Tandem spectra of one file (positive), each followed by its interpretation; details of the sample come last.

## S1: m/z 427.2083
118.0863 <3> 120.0809 <38> 121.0842 <2> 134.0965 <4>[C9H12N+] 144.0809 <7>[C10H10N+] 160.0970 <3> 162.0915 <100>[C10H12NO+] 163.0947 <6> 196.0969 <3> 198.0914 <2>
212.0918 <3> 215.1393 <3> 219.1494 <4> 243.1494 <3> 246.1127 <2> 261.1600 <11>[C15H21N2O2+ (loss of C5H10O6)] 264.1233 <2> 265.1549 <30>[C14H21N2O3+ (loss of C6H10O5)] 266.1584 <3> 289.1549 <5>[C16H21N2O3+ (loss of C4H10O5)]
297.1602 <2> 307.1654 <68>[C16H23N2O4+ (loss of C4H8O4)] 308.1689 <8> 311.1603 <7>[C15H23N2O5+ (loss of C5H8O3)] 343.1656 <25>[C19H23N2O4+ (loss of CH8O4)] 344.1690 <3> 373.1760 <3> 391.1866 <3>
-> Likely formula C20H30N2O8 ([M+H]+, ion C20H31N2O8+). Class: Carboxylic acids and derivatives. (p = 0.99). RT = 178 s

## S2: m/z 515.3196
110.0714 <1> 112.0870 <1> 115.0867 <1> 116.0707 <1>[C5H10NO2+] 120.0809 <1> 129.1024 <1> 136.0758 <1> 156.0769 <1> 156.1134 <3>[C7H14N3O+] 157.1087 <1>
158.0926 <3>[C6H12N3O2+] 175.1191 <23>[C6H15N4O2+] 199.1808 <1> 200.1283 <2>[C10H18NO3+] 227.1759 <1> 228.1234 <6>[C11H18NO4+] 271.1406 <1> 271.1768 <11>[C12H23N4O3+] 272.1810 <1> 288.2034 <2>[C12H26N5O3+]
341.2078 <1>[C17H29N2O5+ (loss of C6H14N4O2)] 366.2500 <1> 384.2604 <1>[C18H34N5O4+ (loss of C5H9NO3)] 401.2876 <31>[C18H37N6O4+ (loss of C5H6O3)] 402.2357 <1> 402.2909 <4> 497.3090 <1>[C23H41N6O6+ (loss of H2O)] 515.3192 <100>[C23H43N6O7+ precursor]
-> Likely formula C23H42N6O7 ([M+H]+, ion C23H43N6O7+). (p = 0.93). RT = 179 s

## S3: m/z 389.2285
110.0714 <24> 120.0809 <35> 129.1023 <24> 132.1021 <30>[C6H14NO2+] 156.0770 <23> 157.1339 <29>[C8H17N2O+] 164.1072 <23>[C10H14NO+] 168.1022 <21>[C9H14NO2+] 170.1175 <21>[C9H16NO2+] 184.0970 <57>[C9H14NO3+]
188.0708 <41>[C11H10NO2+] 205.0974 <21>[C11H13N2O2+ (loss of C7H20O5)] 208.0971 <88>[C11H14NO3+ (loss of C7H19NO4)] 210.1130 <31>[C11H16NO3+ (loss of C7H17NO4)] 212.0919 <100>[C10H14NO4+ (loss of C8H19NO3)] 213.0955 <27> 227.0819 <39> 227.1390 <23>[C11H19N2O3+ (loss of C7H14O4)] 230.1028 <26>[C10H16NO5+ (loss of C8H17NO2)] 241.1551 <29>[C12H21N2O3+ (loss of C6H12O4)]
271.1291 <24>[C12H19N2O5+ (loss of C6H14O2)] 281.1862 <24>[C15H25N2O3+ (loss of C3H8O4)] 299.1969 <21>[C15H27N2O4+ (loss of C3H6O3)] 323.1970 <93>[C17H27N2O4+ (loss of CH6O3)] 325.1761 <98>[C16H25N2O5+ (loss of C2H8O2)] 326.1795 <23> 353.2077 <33>[C18H29N2O5+ (loss of 2 H2O)] 371.2182 <29>[C18H31N2O6+ (loss of H2O)]
-> Tentative composition C18H33N2O7+. (p = 0.57). RT = 181 s.
Possible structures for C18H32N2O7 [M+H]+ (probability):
  0.18 Pantothenyl-aminoethanol-acetate pivalic acid, CC(=O)OCCNC(=O)CCNC(=O)C(O)C(C)(C)COC(=O)C(C)(C)C
  0.82 other

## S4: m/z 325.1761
110.0714 <1> 120.0809 <8> 130.0653 <3>[C9H8N+ (loss of C7H17NO5)] 132.1021 <1> 138.0914 <30>[C8H12NO+ (loss of C8H13NO4)] 165.1386 <1> 166.0865 <29>[C9H12NO2+ (loss of C7H13NO3)] 167.0896 <2> 168.1022 <1> 182.1177 <2>[C10H16NO2+ (loss of C6H9NO3)]
183.1496 <1> 184.0970 <22>[C9H14NO3+ (loss of C7H11NO2)] 185.1004 <1> 194.0813 <8>[C10H12NO3+ (loss of C6H13NO2)] 209.1284 <2>[C11H17N2O2+ (loss of C5H8O3)] 212.0919 <37>[C10H14NO4+ (loss of C6H11NO)] 213.0950 <2> 216.1023 <7>[C13H14NO2+ (loss of C3H11NO3)] 228.1230 <1> 229.1548 <4>[C11H21N2O3+ (loss of C5H4O2)]
234.1127 <2>[C13H16NO3+ (loss of C3H9NO2)] 244.0971 <3>[C14H14NO3+ (loss of C2H11NO2)] 262.1077 <8>[C14H16NO4+ (loss of C2H9NO)] 279.1706 <7>[C15H23N2O3+ (loss of CH2O2)] 280.1182 <2>[C14H18NO5+ (loss of C2H7N)] 284.1396 <3> 297.1807 <3>[C15H25N2O4+ (loss of CO)] 325.1761 <100>[C16H25N2O5+ precursor]
-> Tentative composition C16H25N2O5+. (p = 0.76). RT = 182 s

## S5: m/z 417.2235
115.0390 <5>[C5H7O3+] 120.0808 <2> 138.0914 <4> 140.0706 <2> 143.0704 <2> 146.0812 <2> 158.1177 <3> 166.0864 <5>[C9H12NO2+] 171.0653 <11>[C8H11O4+] 183.1495 <2>
184.0970 <6>[C9H14NO3+] 189.0758 <51>[C8H13O5+] 190.0791 <2> 194.0811 <2> 212.0919 <14>[C10H14NO4+] 229.1548 <6>[C11H21N2O3+ (loss of C8H12O5)] 240.1233 <16>[C12H18NO4+ (loss of C7H15NO4)] 258.1339 <3> 268.1182 <8>[C13H18NO5+ (loss of C6H15NO3)] 279.1701 <3>
286.1287 <28>[C13H20NO6+ (loss of C6H13NO2)] 286.2126 <2> 287.1320 <2> 325.1761 <100>[C16H25N2O5+ (loss of C3H8O3)] 326.1795 <9> 381.2020 <2> 399.2130 <35>[C19H31N2O7+ (loss of H2O)] 400.2162 <4>
-> Likely formula C19H32N2O8 ([M+H]+, ion C19H33N2O8+). Class: Carboxylic acids and derivatives. (p = 1.00). RT = 184 s

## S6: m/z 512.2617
120.0809 <45> 132.1020 <6>[C6H14NO2+] 162.0916 <3> 187.1231 <3> 188.0919 <5>[C8H14NO4+] 191.1181 <48>[C11H15N2O+] 199.1443 <6>[C10H19N2O2+] 215.1182 <15>[C13H15N2O+] 219.1131 <31>[C12H15N2O2+] 233.1288 <100>[C13H17N2O2+]
234.1323 <8> 243.1131 <13>[C14H15N2O2+] 246.1126 <4> 261.1237 <28>[C14H17N2O3+] 269.1287 <19>[C16H17N2O2+] 279.1707 <44>[C15H23N2O3+] 280.1742 <4> 297.1237 <12> 299.1393 <7> 309.1235 <3>
317.1499 <32>[C17H21N2O4+ (loss of C7H17NO5)] 318.1535 <4> 321.1812 <4> 326.2080 <3> 357.1814 <4> 374.2078 <5>[C20H28N3O4+ (loss of C4H10O5)] 392.2167 <10> 428.2187 <10>[C23H30N3O5+ (loss of CH8O4)]
-> Likely formula C24H37N3O9 ([M+H]+, ion C24H38N3O9+). (p = 0.94). RT = 184 s

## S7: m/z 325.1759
114.0550 <1> 120.0810 <4> 129.1023 <1> 132.1020 <2>[C6H14NO2+ (loss of C10H11NO3)] 138.0915 <29>[C8H12NO+ (loss of C8H13NO4)] 154.0739 <1> 166.0865 <22>[C9H12NO2+ (loss of C7H13NO3)] 168.1020 <1> 182.1180 <2>[C10H16NO2+ (loss of C6H9NO3)] 184.0971 <23>[C9H14NO3+ (loss of C7H11NO2)]
185.1004 <1> 194.0814 <8>[C10H12NO3+ (loss of C6H13NO2)] 206.0814 <8>[C11H12NO3+ (loss of C5H13NO2)] 209.1283 <2>[C11H17N2O2+ (loss of C5H8O3)] 210.1363 <2> 211.1079 <2>[C10H15N2O3+ (loss of C6H10O2)] 212.0920 <38>[C10H14NO4+ (loss of C6H11NO)] 213.0951 <2> 229.1551 <4>[C11H21N2O3+ (loss of C5H4O2)] 234.0764 <5>
251.1031 <1> 262.0977 <1> 279.1709 <6>[C15H23N2O3+ (loss of CH2O2)] 297.1086 <7> 297.1816 <1> 308.1021 <5> 308.1395 <1> 325.1763 <100>[C16H25N2O5+ precursor]
-> Composition C16H25N2O5+; not identified further. (p = 0.94). RT = 188 s

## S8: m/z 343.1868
114.0663 <2> 115.0390 <5>[C5H7O3+] 132.1020 <1> 138.0914 <4>[C8H12NO+] 141.1023 <1> 158.0966 <9>[C11H12N+ (loss of C5H15NO6)] 166.0865 <4> 170.0966 <1> 183.1494 <4>[C10H19N2O+ (loss of C6H8O5)] 184.0970 <85>[C9H14NO3+ (loss of C7H13NO3)]
185.1003 <4> 194.0814 <2> 199.1807 <2> 211.1443 <2> 212.0919 <100>[C10H14NO4+ (loss of C6H13NO2)] 213.0952 <5> 229.1549 <5>[C11H21N2O3+ (loss of C5H6O3)] 279.1707 <1> 325.1761 <65>[C16H25N2O5+ (loss of H2O)] 326.1794 <5>
327.1706 <1>
-> Likely formula C16H26N2O6 ([M+H]+, ion C16H27N2O6+). (p = 0.99). RT = 188 s.
Possible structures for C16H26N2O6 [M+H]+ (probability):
  0.07 CCC(C)C(NC(=O)C1CCCN1C(=O)CCCC(=O)O)C(=O)O (in silico)
  0.05 CC(C)CC(NC(=O)C1CCCN1C(=O)CCCC(=O)O)C(=O)O (in silico)
  0.88 other

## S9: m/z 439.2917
110.0714 <2> 116.0706 <3> 120.0809 <7> 126.0550 <7>[C6H8NO2+] 129.1023 <3> 132.1020 <2> 136.0758 <16> 165.0549 <14>[C9H9O3+] 166.0863 <2> 167.1545 <2>
182.0814 <23>[C9H12NO3+] 183.1494 <57>[C10H19N2O+] 184.1527 <4> 195.1132 <2> 211.1443 <49>[C11H19N2O2+] 212.0920 <9>[C10H14NO4+] 212.1477 <3> 213.1236 <2> 229.1550 <100>[C11H21N2O3+] 230.1585 <7>
231.1131 <11>[C13H15N2O2+] 308.1971 <2> 325.1761 <30>[C16H25N2O5+ (loss of C6H14N2)] 326.1214 <34> 326.2078 <87>[C16H28N3O4+ (loss of C6H11NO)] 327.1251 <4> 327.2114 <10> 439.2888 <6>[C22H39N4O5+ precursor]
-> Likely formula C22H38N4O5 ([M+H]+, ion C22H39N4O5+). Class: Polypeptides. (p = 0.95). RT = 189 s.
Possible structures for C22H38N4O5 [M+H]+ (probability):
  0.09 CC(C)CC(N)C(=O)N1CCCC1C(=O)N1CCCC1C(=O)NC(CC(C)C)C(=O)O
  0.07 CCC(C)C(N)C(=O)N1CCCC1C(=O)N1CCCC1C(=O)NC(CC(C)C)C(=O)O (in silico)
  0.04 CCC(C)C(NC(=O)C1CCCN1C(=O)C1CCCN1C(=O)C(N)CC(C)C)C(=O)O (in silico)
  0.04 CCC(C)C(N)C(=O)N1CCCC1C(=O)N1CCCC1C(=O)NC(C(=O)O)C(C)CC (in silico)
  0.76 other

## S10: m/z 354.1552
103.0390 <9>[C4H7O3+] 103.0542 <3> 115.0390 <12>[C5H7O3+] 120.0808 <100> 121.0841 <5> 131.0492 <3> 134.0965 <2> 136.1122 <4> 166.0863 <5>[C9H12NO2+ (loss of C8H12O5)] 171.0652 <3>
179.1179 <2> 189.0758 <17>[C8H13O5+ (loss of C9H11NO2)] 195.1493 <2> 197.1285 <3> 210.0762 <3> 216.1021 <99>[C13H14NO2+ (loss of C4H10O5)] 217.1055 <7> 222.1126 <10>[C12H16NO3+ (loss of C5H8O4)] 234.1126 <11>[C13H16NO3+ (loss of C4H8O4)] 244.0970 <41>[C14H14NO3+ (loss of C3H10O4)]
245.1005 <4> 262.1075 <18>[C14H16NO4+ (loss of C3H8O3)] 290.1389 <3> 293.1862 <4> 310.2127 <9> 318.1339 <4> 336.1443 <49>[C17H22NO6+ (loss of H2O)] 337.1477 <6>
-> Likely formula C17H23NO7 ([M+H]+, ion C17H24NO7+). Class: Carboxylic acids and derivatives. (p = 1.00). RT = 190 s

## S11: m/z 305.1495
112.0757 <100>[C6H10NO+ (loss of C10H11NO3)] 112.1121 <4>[C7H14N+ (loss of C9H7NO4)] 113.0791 <3> 120.0809 <2> 140.0706 <69>[C7H10NO2+ (loss of C9H11NO2)] 141.0739 <2> 146.0965 <4>[C10H12N+ (loss of C6H9NO4)] 192.1020 <27>[C11H14NO2+ (loss of C5H7NO2)] 193.1053 <1>
-> Likely formula C16H20N2O4 ([M+H]+, ion C16H21N2O4+). Class: Carboxylic acids and derivatives. (p = 0.99). RT = 192 s.
Possible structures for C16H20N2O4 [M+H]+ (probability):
  0.28 CC(=O)N1CCCC1C(=O)NC(Cc1ccccc1)C(=O)O
  0.06 CC(=O)NC(Cc1ccccc1)C(=O)N1CCCC1C(=O)O
  0.66 other

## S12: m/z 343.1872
115.0390 <4>[C5H7O3+] 116.0706 <1> 132.1019 <1> 138.0913 <4> 166.0863 <4> 183.1493 <53>[C10H19N2O+ (loss of C6H8O5)] 184.0969 <86>[C9H14NO3+ (loss of C7H13NO3)] 184.1526 <10> 185.1002 <5> 185.1646 <1>
194.0812 <1> 199.1805 <1> 211.1442 <20>[C11H19N2O2+ (loss of C5H8O4)] 212.0918 <100>[C10H14NO4+ (loss of C6H13NO2)] 212.1476 <4> 213.0952 <7> 229.1548 <4>[C11H21N2O3+ (loss of C5H6O3)] 245.1861 <10>[C12H25N2O3+ (loss of C4H2O3)] 246.1896 <2> 325.1759 <56>[C16H25N2O5+ (loss of H2O)]
326.1793 <7>
-> Likely formula C16H26N2O6 ([M+H]+, ion C16H27N2O6+). (p = 0.99). RT = 194 s.
Possible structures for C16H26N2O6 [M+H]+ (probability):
  0.07 CCC(C)C(NC(=O)C1CCCN1C(=O)CCCC(=O)O)C(=O)O (in silico)
  0.05 CC(C)CC(NC(=O)C1CCCN1C(=O)CCCC(=O)O)C(=O)O (in silico)
  0.88 other

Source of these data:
Organism or sample type: Filimonas sp. YR581
MS platform: Q Exactive
Method: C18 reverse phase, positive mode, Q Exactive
Material: culture supernatant
Strain: Filimonas sp. YR581
Extract: methanol-water (1:1)
Medium: R2A
Study: Populus trees 153 microbial isolates
MassIVE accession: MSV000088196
